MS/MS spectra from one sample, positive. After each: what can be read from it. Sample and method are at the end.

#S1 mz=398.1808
363.1439 = 100% "C19H23O7+ (H2O + NH3 lost)",
381.1543 = 65% "C19H25O8+ (NH3 lost)",
345.1331 = 51% "C19H21O6+ (2 H2O + NH3 lost)",
317.1382 = 48% "C18H21O5+ (CH7NO3 lost)",
335.1487 = 44% "C18H23O6+ (CH5NO2 lost)",
299.1276 = 28% "C18H19O4+ (CH9NO4 lost)",
303.1225 = 26% "C17H19O5+ (C2H9NO3 lost)",
271.1328 = 24% "C17H19O3+",
363.1814 = 24%,
289.1430 = 23% "C17H21O4+",
257.1173 = 23% "C16H17O3+",
345.1706 = 22%,
398.1803 = 20% "C19H28NO8+ precursor",
349.1289 = 18% "C18H21O7+ (CH7NO lost)"
Result: Likely formula C19H24O8 ([M+NH4]+, ion C19H28NO8+). Retention 312 s.

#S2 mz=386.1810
351.1441 = 100% "C18H23O7+ (H2O + NH3 lost)",
333.1329 = 66% "C18H21O6+ (2 H2O + NH3 lost)",
305.1380 = 62% "C17H21O5+ (CH7NO3 lost)",
182.1176 = 52% "C10H16NO2+",
369.1545 = 49% "C18H25O8+ (NH3 lost)",
287.1277 = 43% "C17H19O4+ (CH9NO4 lost)",
323.1490 = 43% "C17H23O6+ (CH5NO2 lost)",
291.1224 = 38% "C16H19O5+ (C2H9NO3 lost)",
273.1120 = 35% "C16H17O4+",
245.1172 = 31% "C15H17O3+",
259.1328 = 27% "C16H19O3+",
333.1699 = 26%,
337.1288 = 25% "C17H21O7+ (CH7NO lost)",
319.1173 = 23% "C17H19O6+ (CH9NO2 lost)"
Result: The ion is C18H28NO8+. Retention 313 s.

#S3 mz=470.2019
435.1656 = 100% "C22H27O9+ (H2O + NH3 lost)",
417.1513 = 82%,
389.1616 = 59%,
357.1331 = 54% "C20H21O6+",
371.1477 = 50% "C21H23O6+ (CH9NO4 lost)",
375.1443 = 44% "C20H23O7+ (C2H9NO3 lost)",
399.1394 = 36%,
343.1539 = 36% "C20H23O5+",
329.1384 = 36% "C19H21O5+",
453.1846 = 33%,
283.1324 = 33%,
105.0546 = 33% "C4H9O3+",
325.1427 = 32% "C20H21O4+",
407.1754 = 31%
Result: The ion is C22H32NO10+. Retention 313 s.

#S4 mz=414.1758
379.1382 = 100% "C19H23O8+ (H2O + NH3 lost)",
333.1330 = 64% "C18H21O6+ (CH7NO3 lost)",
361.1275 = 62% "C19H21O7+ (2 H2O + NH3 lost)",
361.1657 = 56%,
379.1766 = 53%,
351.1443 = 50% "C18H23O7+ (CH5NO2 lost)",
397.1461 = 48%,
319.1172 = 43% "C17H19O6+ (C2H9NO3 lost)",
301.1068 = 39% "C17H17O5+",
273.1122 = 38% "C16H17O4+",
315.1222 = 38% "C18H19O5+ (CH9NO4 lost)",
315.1588 = 33%,
287.1277 = 32% "C17H19O4+",
333.1697 = 31%
Result: Likely formula C19H24O9 ([M+NH4]+, ion C19H28NO9+). Retention 314 s.

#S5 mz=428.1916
393.1543 = 100% "C20H25O8+ (H2O + NH3 lost)",
375.1434 = 63% "C20H23O7+ (2 H2O + NH3 lost)",
347.1491 = 55% "C19H23O6+ (CH7NO3 lost)",
315.1220 = 41% "C18H19O5+",
411.1681 = 41%,
329.1379 = 41% "C19H21O5+ (CH9NO4 lost)",
333.1331 = 39% "C18H21O6+ (C2H9NO3 lost)",
365.1611 = 37% "C19H25O7+ (CH5NO2 lost)",
301.1429 = 33% "C18H21O4+",
287.1276 = 31% "C17H19O4+",
361.1280 = 27% "C19H21O7+ (CH9NO2 lost)",
357.1331 = 26% "C20H21O6+ (H9NO3 lost)",
393.1152 = 26%,
301.1065 = 25% "C17H17O5+"
Result: Likely formula C20H26O9 ([M+NH4]+, ion C20H30NO9+). Retention 314 s.

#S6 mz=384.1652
349.1277 = 100% "C18H21O7+ (H2O + NH3 lost)",
367.1385 = 85% "C18H23O8+ (NH3 lost)",
349.1650 = 78%,
303.1223 = 60% "C17H19O5+ (CH7NO3 lost)",
331.1539 = 59%,
321.1330 = 58% "C17H21O6+ (CH5NO2 lost)",
303.1588 = 51%,
331.1170 = 44% "C18H19O6+ (2 H2O + NH3 lost)",
367.1768 = 40%,
275.1276 = 37% "C16H19O4+",
285.1481 = 32%,
257.1172 = 31% "C16H17O3+",
289.1069 = 31% "C16H17O5+ (C2H9NO3 lost)",
243.1019 = 31% "C15H15O3+"
Result: Likely formula C18H22O8 ([M+NH4]+, ion C18H26NO8+). Retention 314 s.

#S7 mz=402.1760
367.1384 = 100% "C18H23O8+ (H2O + NH3 lost)",
321.1330 = 61% "C17H21O6+ (CH7NO3 lost)",
349.1278 = 59% "C18H21O7+ (2 H2O + NH3 lost)",
339.1438 = 55% "C17H23O7+ (CH5NO2 lost)",
307.1171 = 52% "C16H19O6+ (C2H9NO3 lost)",
289.1068 = 52% "C16H17O5+",
335.1121 = 45% "C17H19O7+ (CH9NO2 lost)",
367.1765 = 39%,
349.1654 = 39%,
261.1119 = 37% "C15H17O4+",
353.1236 = 36% "C17H21O8+ (CH7NO lost)",
303.1224 = 34% "C17H19O5+ (CH9NO4 lost)",
385.1468 = 33%,
247.0969 = 33%
Result: Likely formula C18H24O9 ([M+NH4]+, ion C18H28NO9+). Retention 315 s.

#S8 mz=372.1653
337.1275 = 100% "C17H21O7+ (H2O + NH3 lost)",
291.1223 = 58% "C16H19O5+ (CH7NO3 lost)",
355.1384 = 55% "C17H23O8+ (NH3 lost)",
309.1327 = 55% "C16H21O6+ (CH5NO2 lost)",
337.1646 = 47%,
319.1169 = 47% "C17H19O6+ (2 H2O + NH3 lost)",
319.1538 = 46%,
277.1066 = 42% "C15H17O5+ (C2H9NO3 lost)",
291.1584 = 35%,
323.1123 = 33% "C16H19O7+ (CH7NO lost)",
231.1018 = 33% "C14H15O3+",
259.0963 = 31% "C15H15O4+",
165.0910 = 29% "C10H13O2+",
305.1012 = 28% "C16H17O6+ (CH9NO2 lost)"
Result: Likely formula C17H22O8 ([M+NH4]+, ion C17H26NO8+). Retention 315 s.

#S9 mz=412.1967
377.1599 = 100% "C20H25O7+ (H2O + NH3 lost)",
359.1493 = 67% "C20H23O6+ (2 H2O + NH3 lost)",
331.1539 = 65% "C19H23O5+ (CH7NO3 lost)",
395.1704 = 54% "C20H27O8+ (NH3 lost)",
377.1211 = 40%,
313.1431 = 39% "C19H21O4+ (CH9NO4 lost)",
317.1382 = 35% "C18H21O5+ (C2H9NO3 lost)",
349.1279 = 34% "C18H21O7+ (C2H9NO lost)",
299.1275 = 30% "C18H19O4+",
349.1650 = 29% "C19H25O6+ (CH5NO2 lost)",
271.1327 = 26% "C17H19O3+",
285.1480 = 24% "C18H21O3+",
395.1320 = 24%,
341.1384 = 23% "C20H21O5+ (H9NO3 lost)"
Result: Likely formula C20H26O8 ([M+NH4]+, ion C20H30NO8+). Retention 316 s.

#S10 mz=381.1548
363.1451 = 100% "C19H23O7+ (H2O lost)",
381.1556 = 95% "C19H25O8+ precursor",
317.1385 = 81% "C18H21O5+ (CH2O2 + H2O lost)",
303.1232 = 77% "C17H19O5+ (C2H6O3 lost)",
257.1169 = 70% "C16H17O3+",
349.1365 = 63%,
229.1225 = 61% "C15H17O2+",
285.1122 = 59% "C17H17O4+ (C2H8O4 lost)",
345.1340 = 58% "C19H21O6+ (2 H2O lost)",
215.1065 = 57% "C14H15O2+",
299.1274 = 53% "C18H19O4+ (CH6O4 lost)",
271.1327 = 53% "C17H19O3+",
275.1278 = 51% "C16H19O4+",
243.1014 = 51% "C15H15O3+"
Result: The ion is C19H25O8+. Retention 316 s.

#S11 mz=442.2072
407.1711 = 100% "C21H27O8+ (H2O + NH3 lost)",
389.1599 = 83% "C21H25O7+ (2 H2O + NH3 lost)",
407.1314 = 78%,
343.1542 = 67% "C20H23O5+ (CH9NO4 lost)",
361.1651 = 66% "C20H25O6+ (CH7NO3 lost)",
361.1274 = 64% "C19H21O7+ (C2H11NO2 lost)",
329.1383 = 63% "C19H21O5+",
347.1493 = 51% "C19H23O6+ (C2H9NO3 lost)",
425.1339 = 48%,
315.1223 = 47% "C18H19O5+",
379.1336 = 45%,
389.1208 = 44%,
379.1803 = 43%,
347.1121 = 40% "C18H19O7+ (C3H13NO2 lost)"
Result: Likely formula C21H28O9 ([M+NH4]+, ion C21H32NO9+). Retention 316 s.

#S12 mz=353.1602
335.1490 = 100% "C18H23O6+ (H2O lost)",
289.1433 = 95% "C17H21O4+ (CH2O2 + H2O lost)",
275.1281 = 81% "C16H19O4+ (C2H6O3 lost)",
353.1603 = 79% "C18H25O7+ precursor",
317.1384 = 76% "C18H21O5+ (2 H2O lost)",
215.1067 = 73% "C14H15O2+",
257.1171 = 70% "C16H17O3+ (C2H8O4 lost)",
229.1223 = 68% "C15H17O2+",
173.0963 = 64% "C12H13O+",
271.1326 = 58% "C17H19O3+ (CH6O4 lost)",
187.1118 = 58% "C13H15O+",
261.1103 = 56%,
201.0911 = 54% "C13H13O2+",
157.1011 = 52% "C12H13+"
Result: Likely formula C18H24O7 ([M+H]+, ion C18H25O7+). Retention 317 s.
Candidates for C18H24O7 [M+H]+, with the chance of each: C=C(C)C1C2OC(=O)C1C1(O)C3OC3C3(CCC(C)(O)O3)C1(C)C2O (0.06) | COC1C2OC(=O)C(C2C(C)C)C2(O)C3OC3C3(CCC(=O)O3)C12C (in silico) (0.05) | none of these (0.89)

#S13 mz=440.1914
405.1534 = 100% "C21H25O8+ (H2O + NH3 lost)",
423.1662 = 58% "C21H27O9+ (NH3 lost)",
359.1492 = 56% "C20H23O6+ (CH7NO3 lost)",
387.1423 = 56% "C21H23O7+ (2 H2O + NH3 lost)",
377.1601 = 47% "C20H25O7+ (CH5NO2 lost)",
345.1336 = 36% "C19H21O6+ (C2H9NO3 lost)",
341.1383 = 35% "C20H21O5+ (CH9NO4 lost)",
299.1273 = 33% "C18H19O4+",
313.1432 = 29% "C19H21O4+",
327.1224 = 28% "C19H19O5+",
373.1290 = 28% "C20H21O7+ (CH9NO2 lost)",
224.1290 = 24% "C12H18NO3+",
391.1384 = 24% "C20H23O8+ (CH7NO lost)",
271.1329 = 24% "C17H19O3+"
Result: The ion is C21H30NO9+. Retention 318 s.

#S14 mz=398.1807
363.1437 = 100% "C19H23O7+ (H2O + NH3 lost)",
381.1545 = 71% "C19H25O8+ (NH3 lost)",
317.1384 = 57% "C18H21O5+ (CH7NO3 lost)",
345.1331 = 49% "C19H21O6+ (2 H2O + NH3 lost)",
335.1487 = 46% "C18H23O6+ (CH5NO2 lost)",
345.1704 = 38%,
363.1815 = 32%,
299.1276 = 31% "C18H19O4+ (CH9NO4 lost)",
303.1223 = 31% "C17H19O5+ (C2H9NO3 lost)",
271.1328 = 28% "C17H19O3+",
275.1275 = 24% "C16H19O4+",
257.1172 = 24% "C16H17O3+",
285.1124 = 23% "C17H17O4+",
289.1430 = 23% "C17H21O4+"
Result: Likely formula C19H24O8 ([M+NH4]+, ion C19H28NO8+). Retention 319 s.

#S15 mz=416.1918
381.1543 = 100% "C19H25O8+ (H2O + NH3 lost)",
363.1437 = 69% "C19H23O7+ (2 H2O + NH3 lost)",
335.1488 = 60% "C18H23O6+ (CH7NO3 lost)",
303.1224 = 57% "C17H19O5+",
321.1329 = 51% "C17H21O6+ (C2H9NO3 lost)",
317.1384 = 48% "C18H21O5+ (CH9NO4 lost)",
349.1284 = 48% "C18H21O7+ (CH9NO2 lost)",
275.1276 = 42% "C16H19O4+",
331.1173 = 39% "C18H19O6+ (CH11NO3 lost)",
353.1600 = 39% "C18H25O7+ (CH5NO2 lost)",
367.1401 = 39% "C18H23O8+ (CH7NO lost)",
257.1170 = 37% "C16H17O3+",
289.1070 = 34% "C16H17O5+",
381.1162 = 34%
Result: Likely formula C19H26O9 ([M+NH4]+, ion C19H30NO9+). Retention 320 s.

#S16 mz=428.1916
393.1542 = 100% "C20H25O8+ (H2O + NH3 lost)",
375.1432 = 70% "C20H23O7+ (2 H2O + NH3 lost)",
347.1490 = 65% "C19H23O6+ (CH7NO3 lost)",
411.1660 = 55% "C20H27O9+ (NH3 lost)",
329.1382 = 44% "C19H21O5+ (CH9NO4 lost)",
315.1223 = 44% "C18H19O5+",
333.1329 = 44% "C18H21O6+ (C2H9NO3 lost)",
361.1284 = 35% "C19H21O7+ (CH9NO2 lost)",
301.1429 = 35% "C18H21O4+",
365.1619 = 35%,
287.1279 = 31% "C17H19O4+",
269.1169 = 30% "C17H17O3+",
375.1821 = 27%,
273.1123 = 26%
Result: Likely formula C20H26O9 ([M+NH4]+, ion C20H30NO9+). Retention 320 s.

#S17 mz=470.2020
435.1664 = 100% "C22H27O9+ (H2O + NH3 lost)",
417.1511 = 77%,
389.1612 = 65% "C21H25O7+ (CH7NO3 lost)",
371.1491 = 53% "C21H23O6+ (CH9NO4 lost)",
407.1756 = 49%,
357.1334 = 48% "C20H21O6+",
453.1804 = 46%,
375.1444 = 43% "C20H23O7+ (C2H9NO3 lost)",
329.1390 = 40% "C19H21O5+",
403.1379 = 36% "C21H23O8+ (CH9NO2 lost)",
311.1270 = 34% "C19H19O4+",
389.1134 = 32%,
343.1543 = 31% "C20H23O5+",
315.1226 = 31%
Result: The ion is C22H32NO10+. Retention 320 s.

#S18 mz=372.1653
337.1278 = 100% "C17H21O7+ (H2O + NH3 lost)",
291.1224 = 59% "C16H19O5+ (CH7NO3 lost)",
337.1647 = 58%,
355.1387 = 56% "C17H23O8+ (NH3 lost)",
309.1326 = 52% "C16H21O6+ (CH5NO2 lost)",
277.1069 = 45% "C15H17O5+ (C2H9NO3 lost)",
319.1541 = 44%,
319.1169 = 42% "C17H19O6+ (2 H2O + NH3 lost)",
231.1018 = 38% "C14H15O3+",
305.1018 = 32% "C16H17O6+ (CH9NO2 lost)",
259.0961 = 32% "C15H15O4+",
291.1586 = 31%,
323.1123 = 31% "C16H19O7+ (CH7NO lost)",
245.1172 = 29% "C15H17O3+"
Result: Likely formula C17H22O8 ([M+NH4]+, ion C17H26NO8+). Retention 322 s.

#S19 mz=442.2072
407.1710 = 100% "C21H27O8+ (H2O + NH3 lost)",
389.1598 = 84% "C21H25O7+ (2 H2O + NH3 lost)",
407.1317 = 82%,
343.1542 = 68% "C20H23O5+ (CH9NO4 lost)",
329.1382 = 59% "C19H21O5+",
361.1275 = 56% "C19H21O7+ (C2H11NO2 lost)",
361.1654 = 55% "C20H25O6+ (CH7NO3 lost)",
379.1335 = 49%,
375.1467 = 46%,
389.1208 = 45%,
283.1323 = 44% "C18H19O3+",
301.1428 = 43% "C18H21O4+",
347.1487 = 42% "C19H23O6+ (C2H9NO3 lost)",
371.1488 = 42% "C21H23O6+ (H9NO3 lost)"
Result: The ion is C21H32NO9+. Retention 322 s.

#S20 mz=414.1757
379.1379 = 100% "C19H23O8+ (H2O + NH3 lost)",
379.1766 = 63%,
351.1440 = 62% "C18H23O7+ (CH5NO2 lost)",
361.1653 = 61%,
361.1274 = 55% "C19H21O7+ (2 H2O + NH3 lost)",
333.1328 = 55% "C18H21O6+ (CH7NO3 lost)",
397.1447 = 49%,
319.1170 = 41% "C17H19O6+ (C2H9NO3 lost)",
333.1695 = 41%,
315.1585 = 36%,
287.1275 = 33% "C17H19O4+",
273.1122 = 32% "C16H17O4+",
301.1064 = 31% "C17H17O5+",
337.1281 = 31% "C17H21O7+ (C2H7NO2 lost)"
Result: Likely formula C19H24O9 ([M+NH4]+, ion C19H28NO9+). Retention 322 s.

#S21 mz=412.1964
377.1600 = 100% "C20H25O7+ (H2O + NH3 lost)",
359.1492 = 58% "C20H23O6+ (2 H2O + NH3 lost)",
395.1741 = 55%,
331.1540 = 53% "C19H23O5+ (CH7NO3 lost)",
377.1211 = 40%,
313.1430 = 37% "C19H21O4+ (CH9NO4 lost)",
349.1653 = 32% "C19H25O6+ (CH5NO2 lost)",
317.1387 = 28% "C18H21O5+ (C2H9NO3 lost)",
299.1274 = 27% "C18H19O4+",
271.1328 = 27% "C17H19O3+",
412.2007 = 23% "C20H30NO8+ precursor",
349.1275 = 23% "C18H21O7+ (C2H9NO lost)",
285.1480 = 23% "C18H21O3+",
331.1169 = 22% "C18H19O6+ (C2H11NO2 lost)"
Result: Likely formula C20H26O8 ([M+NH4]+, ion C20H30NO8+). Retention 322 s.

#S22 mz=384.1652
349.1278 = 100% "C18H21O7+ (H2O + NH3 lost)",
349.1650 = 90%,
367.1384 = 73% "C18H23O8+ (NH3 lost)",
331.1539 = 73%,
303.1222 = 59% "C17H19O5+ (CH7NO3 lost)",
303.1588 = 58%,
321.1330 = 55% "C17H21O6+ (CH5NO2 lost)",
367.1763 = 50%,
285.1482 = 39%,
331.1172 = 38% "C18H19O6+ (2 H2O + NH3 lost)",
289.1068 = 35% "C16H17O5+ (C2H9NO3 lost)",
275.1277 = 30% "C16H19O4+",
229.1223 = 29% "C15H17O2+",
289.1431 = 29% "C17H21O4+ (CH5NO4 lost)"
Result: Likely formula C18H22O8 ([M+NH4]+, ion C18H26NO8+). Retention 323 s.

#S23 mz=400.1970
365.1597 = 100% "C19H25O7+ (H2O + NH3 lost)",
347.1492 = 65% "C19H23O6+ (2 H2O + NH3 lost)",
319.1540 = 62% "C18H23O5+ (CH7NO3 lost)",
365.1219 = 50%,
301.1429 = 45% "C18H21O4+ (CH9NO4 lost)",
383.1710 = 42% "C19H27O8+ (NH3 lost)",
337.1277 = 40% "C17H21O7+ (C2H9NO lost)",
287.1276 = 38% "C17H19O4+",
305.1381 = 36% "C17H21O5+ (C2H9NO3 lost)",
383.1322 = 36%,
337.1647 = 32% "C18H25O6+ (CH5NO2 lost)",
319.1172 = 32% "C17H19O6+ (C2H11NO2 lost)",
259.1328 = 31% "C16H19O3+",
291.1224 = 30% "C16H19O5+"
Result: Likely formula C19H26O8 ([M+NH4]+, ion C19H30NO8+). Retention 324 s.

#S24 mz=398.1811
363.1439 = 100% "C19H23O7+ (H2O + NH3 lost)",
381.1527 = 63%,
317.1384 = 62% "C18H21O5+ (CH7NO3 lost)",
335.1487 = 48% "C18H23O6+ (CH5NO2 lost)",
345.1332 = 43% "C19H21O6+ (2 H2O + NH3 lost)",
114.0914 = 42%,
345.1703 = 36%,
363.1816 = 31%,
303.1227 = 29% "C17H19O5+ (C2H9NO3 lost)",
299.1274 = 29% "C18H19O4+ (CH9NO4 lost)",
289.1432 = 28% "C17H21O4+",
257.1173 = 26% "C16H17O3+",
285.1121 = 24% "C17H17O4+",
271.1326 = 24% "C17H19O3+"
Result: The ion is C19H28NO8+. Retention 325 s.

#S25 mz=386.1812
351.1441 = 100% "C18H23O7+ (H2O + NH3 lost)",
305.1379 = 57% "C17H21O5+ (CH7NO3 lost)",
333.1328 = 52% "C18H21O6+ (2 H2O + NH3 lost)",
369.1543 = 48% "C18H25O8+ (NH3 lost)",
291.1224 = 43% "C16H19O5+ (C2H9NO3 lost)",
323.1490 = 43% "C17H23O6+ (CH5NO2 lost)",
287.1277 = 41% "C17H19O4+ (CH9NO4 lost)",
273.1120 = 38% "C16H17O4+",
245.1170 = 32% "C15H17O3+",
259.1328 = 32% "C16H19O3+",
333.1698 = 28%,
319.1174 = 25% "C17H19O6+ (CH9NO2 lost)",
231.1021 = 25%,
277.1435 = 24% "C16H21O4+"
Result: Likely formula C18H24O8 ([M+NH4]+, ion C18H28NO8+). Retention 325 s.

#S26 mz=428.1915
393.1542 = 100% "C20H25O8+ (H2O + NH3 lost)",
375.1434 = 76% "C20H23O7+ (2 H2O + NH3 lost)",
347.1492 = 62% "C19H23O6+ (CH7NO3 lost)",
329.1378 = 45% "C19H21O5+ (CH9NO4 lost)",
333.1329 = 44% "C18H21O6+ (C2H9NO3 lost)",
411.1671 = 42%,
315.1221 = 41% "C18H19O5+",
365.1597 = 41% "C19H25O7+ (CH5NO2 lost)",
301.1429 = 40% "C18H21O4+",
287.1277 = 34% "C17H19O4+",
361.1281 = 33% "C19H21O7+ (CH9NO2 lost)",
375.1820 = 30%,
255.1015 = 28%,
273.1120 = 27%
Result: Likely formula C20H26O9 ([M+NH4]+, ion C20H30NO9+). Retention 326 s.

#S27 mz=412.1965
377.1596 = 100% "C20H25O7+ (H2O + NH3 lost)",
395.1736 = 61%,
359.1488 = 55% "C20H23O6+ (2 H2O + NH3 lost)",
331.1537 = 53% "C19H23O5+ (CH7NO3 lost)",
349.1649 = 39% "C19H25O6+ (CH5NO2 lost)",
313.1430 = 36% "C19H21O4+ (CH9NO4 lost)",
317.1381 = 29% "C18H21O5+ (C2H9NO3 lost)",
271.1327 = 27% "C17H19O3+",
377.1212 = 27%,
299.1273 = 25% "C18H19O4+",
285.1482 = 25% "C18H21O3+",
349.1276 = 23% "C18H21O7+ (C2H9NO lost)",
341.1378 = 22% "C20H21O5+ (H9NO3 lost)",
289.1428 = 22% "C17H21O4+"
Result: Likely formula C20H26O8 ([M+NH4]+, ion C20H30NO8+). Retention 328 s.

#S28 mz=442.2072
407.1705 = 100% "C21H27O8+ (H2O + NH3 lost)",
389.1598 = 84% "C21H25O7+ (2 H2O + NH3 lost)",
361.1650 = 73% "C20H25O6+ (CH7NO3 lost)",
407.1315 = 67%,
329.1385 = 59% "C19H21O5+",
343.1542 = 58% "C20H23O5+ (CH9NO4 lost)",
425.1901 = 54%,
361.1274 = 54% "C19H21O7+ (C2H11NO2 lost)",
125.0597 = 49% "C7H9O2+",
283.1324 = 45% "C18H19O3+",
375.1457 = 43%,
379.1344 = 42%,
347.1492 = 42% "C19H23O6+ (C2H9NO3 lost)",
301.1429 = 41% "C18H21O4+"
Result: Likely formula C21H28O9 ([M+NH4]+, ion C21H32NO9+). Retention 328 s.

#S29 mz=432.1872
337.1278 = 100% "C17H21O7+ (C2H9NO3 lost)",
397.1475 = 100%,
351.1438 = 85% "C18H23O7+ (CH7NO3 lost)",
319.1172 = 83% "C17H19O6+",
379.1339 = 79%,
365.1231 = 64% "C18H21O8+ (CH9NO2 lost)",
273.1118 = 60% "C16H17O4+",
305.1017 = 59% "C16H17O6+",
291.1220 = 58% "C16H19O5+",
277.1067 = 55%,
347.1117 = 52% "C18H19O7+ (CH11NO3 lost)",
301.1063 = 48% "C17H17O5+",
259.0970 = 46%,
383.1317 = 46%
Result: The ion is C19H30NO10+. Retention 329 s.

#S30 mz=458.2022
423.1668 = 100% "C21H27O9+ (H2O + NH3 lost)",
405.1520 = 81%,
377.1597 = 70% "C20H25O7+ (CH7NO3 lost)",
345.1336 = 63% "C19H21O6+",
363.1443 = 52% "C19H23O7+ (C2H9NO3 lost)",
391.1395 = 49% "C20H23O8+ (CH9NO2 lost)",
317.1382 = 47% "C18H21O5+",
299.1273 = 46% "C18H19O4+",
359.1491 = 43% "C20H23O6+ (CH9NO4 lost)",
285.1116 = 39%,
373.1281 = 38% "C20H21O7+ (CH11NO3 lost)",
303.1224 = 38%,
257.1182 = 38%,
409.1508 = 36% "C20H25O9+ (CH7NO lost)"
Result: Likely formula C21H28O10 ([M+NH4]+, ion C21H32NO10+). Retention 329 s.

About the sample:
Source given for the study: environmental samples
Mass spectrometer: Q Exactive
This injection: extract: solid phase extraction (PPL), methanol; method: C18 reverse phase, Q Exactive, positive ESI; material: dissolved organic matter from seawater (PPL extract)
Dataset: Lab ETNP 2017 and 2018
Accession: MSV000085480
